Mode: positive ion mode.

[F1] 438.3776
89.0603 : 9.4
133.0853 : 27.1
151.0948 : 2.5
177.1105 : 7.0
195.1221 : 3.9
239.1481 : 100.0 [C10H23O6+]
335.2917 : 7.9
352.3193 : 9.0 [C22H42NO2+]
421.3502 : 29.9 [C23H49O6+]
438.3768 : 59.1 [precursor]
-> C23H52NO6+; most likely C23H48O6 as [M+NH4]+. No structure assigned. Likely class: Organooxygen compounds. Retention 2.1 min.
Candidates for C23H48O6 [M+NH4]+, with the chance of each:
- 2-[2-[2-[2-(2-tridecoxyethoxy)ethoxy]ethoxy]ethoxy]ethanol, CCCCCCCCCCCCCOCCOCCOCCOCCOCCO (0.16)
- CCCCCCCCCCCC(C)OCCOCCOCCOCCOCCO (in silico) (0.06)
- not listed (0.78)

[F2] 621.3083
223.0518 : 12.6 [C11H12O3P+]
271.2057 : 11.0 [C19H27O+]
279.1143 : 14.9 [C15H20O3P+]
335.1772 : 16.0
397.0597 : 4.4 [C17H19O7P2+]
433.1532 : 5.4 [C19H31O7P2+]
453.1219 : 24.1 [C21H27O7P2+]
509.1830 : 72.3 [C25H35O7P2+]
565.2457 : 47.2 [C29H43O7P2+]
621.3070 : 100.0 [precursor]
-> C33H51O7P2+; most likely C33H50O7P2 as [M+H]+. No structure assigned. Likely class: Benzene and substituted derivatives. Retention 4.8 min.
Candidates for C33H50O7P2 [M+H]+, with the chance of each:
- CC(C)(C)c1ccc(OP2OCC3(CO2)COP(=O)(Oc2ccc(C(C)(C)C)cc2C(C)(C)C)OC3)c(C(C)(C)C)c1 (0.30)
- CC(C)(C)c1ccc(OP2(=O)OCC3(CO2)COP(=O)(c2ccc(C(C)(C)C)cc2C(C)(C)C)OC3)c(C(C)(C)C)c1 (in silico) (0.04)
- not listed (0.66)

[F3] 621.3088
223.0516 : 4.8 [C11H12O3P+]
279.1139 : 4.7 [C15H20O3P+]
335.1758 : 4.8
391.2833 : 6.4 [C24H39O4+]
436.3402 : 3.9
453.1211 : 7.0 [C21H27O7P2+]
478.3862 : 4.6
509.1839 : 22.4 [C25H35O7P2+]
565.2462 : 18.5 [C29H43O7P2+]
621.3089 : 100.0 [precursor]
-> C33H51O7P2+; most likely C33H50O7P2 as [M+H]+. No structure assigned. Likely class: Benzene and substituted derivatives. Retention 5.0 min.
Candidates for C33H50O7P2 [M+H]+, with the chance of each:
- CC(C)(C)c1ccc(OP2OCC3(CO2)COP(=O)(Oc2ccc(C(C)(C)C)cc2C(C)(C)C)OC3)c(C(C)(C)C)c1 (0.30)
- CC(C)(C)c1ccc(OP2(=O)OCC3(CO2)COP(=O)(c2ccc(C(C)(C)C)cc2C(C)(C)C)OC3)c(C(C)(C)C)c1 (in silico) (0.04)
- not listed (0.66)

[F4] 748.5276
184.0728 : 5.9 [C5H15NO4P+]
185.0755 : 1.1
359.2567 : 20.8 [C23H35O3+]
361.2721 : 10.5 [C23H37O3+]
385.2710 : 1.4
388.2593 : 6.5 [C20H39NO4P+]
390.2747 : 13.0 [C20H41NO4P+]
482.2675 : 1.9 [C25H41NO6P+]
607.5042 : 12.2
748.5219 : 100.0 [precursor]
-> Ion formula C43H75NO7P+; adduct and structure open. Likely class: Glycerophospholipids. Retention 6.5 min.

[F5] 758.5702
86.0975 : 2.1
124.9999 : 5.0 [C2H6O4P+]
184.0727 : 49.3 [C5H15NO4P+]
184.8586 : 5.2
184.9591 : 4.7
185.0641 : 4.4
185.1667 : 3.8
496.3389 : 4.6 [C24H51NO7P+]
756.1407 : 13.9
758.5627 : 100.0 [precursor]
-> phosphatidylcholine; PC 34:2; C42H80NO8P; [M+H]+. Only the total of carbons and double bonds is known. Retention 6.5 min.

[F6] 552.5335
252.2676 : 6.4 [C17H34N+]
264.2677 : 81.2 [C18H34N+]
282.2783 : 9.8 [C18H36NO+]
504.5111 : 2.5
516.5117 : 9.0 [C35H66NO+]
534.5216 : 100.0 [C35H68NO2+]
552.5327 : 15.2 [precursor]
-> ceramide; Cer 18:1;O2/17:0; C35H69NO3; [M+H]+. Retention 7.1 min.

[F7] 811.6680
124.9996 : 2.3
184.0728 : 69.3 [C5H15NO4P+]
184.9600 : 2.7
185.0726 : 2.3
786.6008 : 3.9
793.6539 : 7.8 [C47H90N2O5P+]
809.0659 : 5.8
811.6597 : 100.0 [precursor]
-> Level 3: SM 42:3;O2 | C47H91N2O6P | [M+H]+. Retention 7.4 min.

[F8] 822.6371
184.0729 : 26.0 [C5H15NO4P+]
764.6011 : 2.5
793.6544 : 0.8
811.6632 : 10.5
819.9987 : 0.6
822.6324 : 100.0 [precursor]
-> Lipid: PC O-40:5 (C48H88NO7P, [M+H]+). Retention 7.5 min.

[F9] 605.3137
215.1424 : 2.8 [C15H19O+]
223.0512 : 6.1 [C11H12O3P+]
271.2053 : 8.1 [C19H27O+]
279.1143 : 22.4 [C15H20O3P+]
297.1243 : 3.1
335.1767 : 17.5 [C19H28O3P+]
343.0850 : 2.4
493.1879 : 2.7
549.2502 : 4.0
605.3113 : 100.0 [precursor]
-> C33H50O6P2, seen as [M+H]+. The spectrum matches Bis (2,4-di-tert-butylphenyl) pentaerythritol diphosphite, CC(C)(C)c1ccc(OP2OCC3(CO2)COP(Oc2ccc(C(C)(C)C)cc2C(C)(C)C)OC3)c(C(C)(C)C)c1 (MSI level 2). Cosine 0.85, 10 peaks. Retention 7.5 min.

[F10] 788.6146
124.9994 : 1.0
184.0723 : 39.6 [C5H15NO4P+]
185.0743 : 1.0
524.3671 : 1.1
605.5468 : 0.8
746.5981 : 1.5
786.0861 : 4.3
788.6091 : 100.0 [precursor]
-> Lipid: PC 36:1 (C44H86NO8P, [M+H]+). Retention 7.6 min.

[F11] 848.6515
184.0726 : 14.7 [C5H15NO4P+]
439.2022 : 1.2 [C26H32O4P+]
495.2631 : 4.6
551.3240 : 4.4
607.3874 : 5.0
663.4509 : 13.2
789.6164 : 1.0 [C48H86O6P+]
790.6199 : 7.1 [C48H87O6P+•]
848.6503 : 100.0 [precursor]
-> ether phosphatidylcholine; PC O-42:6; C50H90NO7P; [M+H]+. Retention 7.7 min.

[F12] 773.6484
184.0731 : 65.4 [C5H15NO4P+]
339.2895 : 3.2
413.2652 : 3.0
730.5718 : 7.8
758.5672 : 91.0
773.6462 : 100.0 [precursor]
-> Level 3: SM 39:1;O2 | C44H89N2O6P | [M+H]+. Retention 7.9 min.

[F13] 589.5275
59.0625 : 23.0
165.0545 : 3.8
203.1074 : 4.0 [C13H15O2+]
221.1161 : 7.8 [C13H17O3+]
259.1674 : 12.8 [C17H23O2+]
473.3951 : 14.8
478.3836 : 4.3
529.4595 : 100.0 [C35H61O3+]
573.4604 : 14.8
589.5300 : 14.9 [precursor]
-> Ion formula C37H69N2O3+; adduct and structure open. Another ion of the same compound would help confirm this. Retention 8.4 min.

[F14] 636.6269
149.0220 : 4.9
252.2670 : 4.1 [C17H34N+]
264.2682 : 51.5 [C18H34N+]
282.2784 : 7.6 [C18H36NO+]
383.3301 : 8.4
391.2825 : 4.5
436.3401 : 4.4
600.6065 : 8.6 [C41H78NO+]
618.6161 : 100.0 [C41H80NO2+]
636.6246 : 26.5 [precursor]
-> Fragments are those of a ceramide. Mass fits Cer 18:1;O2/23:0, C41H81NO3, as [M+H]+. Retention 8.8 min.

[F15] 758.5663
184.0728 : 29.1 [C5H15NO4P+]
293.2108 : 4.3 [C18H29O3+]
311.2205 : 3.5 [C18H31O4+]
369.3510 : 35.7 [C27H45+]
618.6145 : 16.8 [C41H80NO2+]
636.6258 : 4.3
679.5658 : 3.9
696.5908 : 5.4
696.6876 : 3.6
758.5671 : 100.0 [precursor]
-> Lipid: PC 34:2 (C42H80NO8P, [M+H]+). Retention 8.8 min.

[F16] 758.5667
184.0729 : 30.7 [C5H15NO4P+]
295.2270 : 3.1 [C18H31O3+]
369.3505 : 10.4 [C27H45+]
391.2839 : 3.4 [C24H39O4+]
413.2636 : 7.4 [C19H42O7P+]
478.3849 : 8.1
492.4034 : 3.4 [C30H54NO4+]
663.5668 : 4.7
721.6218 : 19.0
758.5673 : 100.0 [precursor]
-> [M+H]+ of PC 34:2, C42H80NO8P (rule-based lipid annotation). Only the total of carbons and double bonds is known. Retention 9.5 min.

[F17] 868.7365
515.4100 : 1.0 [C33H55O4+]
569.4545 : 1.0 [C37H61O4+]
571.4704 : 17.2 [C37H63O4+]
573.4857 : 15.7 [C37H65O4+]
575.4994 : 1.1 [C37H67O4+]
597.4855 : 12.8 [C39H65O4+]
599.5010 : 4.7 [C39H67O4+]
833.6960 : 1.2 [C55H93O5+]
851.7095 : 11.3 [C55H95O6+]
868.7338 : 100.0 [precursor]
-> [M+NH4]+ of TG 52:6, C55H94O6 (rule-based lipid annotation). Retention 9.8 min.

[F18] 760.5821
149.0215 : 2.7
184.0718 : 31.4 [C9H12O4+•]
367.3344 : 6.2 [C27H43+]
369.3501 : 41.7 [C27H45+]
385.3453 : 3.3 [C27H45O+]
391.2829 : 3.5 [C24H39O4+]
436.3363 : 3.1
682.6100 : 12.0
710.6341 : 8.7
760.5781 : 100.0 [precursor]
-> PC 34:1, C42H82NO8P, [M+H]+; phosphatidylcholine by its class-specific fragments. Retention 9.9 min.

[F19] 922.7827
575.5012 : 4.6 [C37H67O4+]
599.5016 : 7.5 [C39H67O4+]
601.5163 : 38.7 [C39H69O4+]
603.5322 : 9.2 [C39H71O4+]
623.5012 : 12.5 [C41H67O4+]
625.5171 : 10.3 [C41H69O4+]
649.5157 : 3.0 [C43H69O4+]
905.7554 : 13.1 [C59H101O6+]
916.8213 : 4.4
922.7787 : 100.0 [precursor]
-> triacylglycerol; TG 56:7; C59H100O6; [M+NH4]+. Retention 10.3 min.

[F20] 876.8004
265.2515 : 7.7 [C18H33O+]
577.5136 : 100.0
578.5259 : 13.8
579.0831 : 10.2
579.2701 : 8.9
603.5286 : 96.7
605.1365 : 6.3
859.7700 : 18.0 [C55H103O6+]
873.9889 : 6.9
876.7925 : 62.5 [precursor]
-> triacylglycerol; TG 52:2; C55H102O6; [M+NH4]+. Only the total of carbons and double bonds is known. Retention 10.6 min.

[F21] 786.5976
184.0726 : 22.4 [C5H15NO4P+]
363.1686 : 0.7
369.3491 : 1.2 [C27H45+]
475.2955 : 1.0
492.4021 : 12.5 [C30H54NO4+]
786.5975 : 100.0 [precursor]
-> Lipid: PC 36:2 (C44H84NO8P, [M+H]+). Retention 11.3 min.

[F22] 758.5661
125.0001 : 1.0
149.0229 : 4.1 [C8H5O3+]
184.0727 : 38.5 [C5H15NO4P+]
209.0800 : 1.1
279.1581 : 1.6 [C16H23O4+]
391.2827 : 6.9 [C24H39O4+]
478.3887 : 19.3 [C29H52NO4+]
602.5143 : 3.7 [C38H68NO4+]
602.5355 : 1.0
758.5692 : 100.0 [precursor]
-> [M+H]+ of PC 34:2, C42H80NO8P (rule-based lipid annotation). Retention 11.4 min.

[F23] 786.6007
161.1315 : 1.1
165.0905 : 0.9
184.0725 : 31.4 [C5H15NO4P+]
243.2071 : 0.9
350.3404 : 2.2 [C23H44NO+]
369.3506 : 41.3 [C27H45+]
429.3696 : 19.8 [C29H49O2+]
464.3703 : 1.3
670.6438 : 6.2
786.5969 : 100.0 [precursor]
-> Lipid: PC 36:2 (C44H84NO8P, [M+H]+). Only the total of carbons and double bonds is known. Retention 11.4 min.

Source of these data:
Species: Homo sapiens
Study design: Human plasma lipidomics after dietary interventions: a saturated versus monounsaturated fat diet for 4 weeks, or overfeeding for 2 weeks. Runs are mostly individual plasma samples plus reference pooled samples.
Material: plasma
Dataset: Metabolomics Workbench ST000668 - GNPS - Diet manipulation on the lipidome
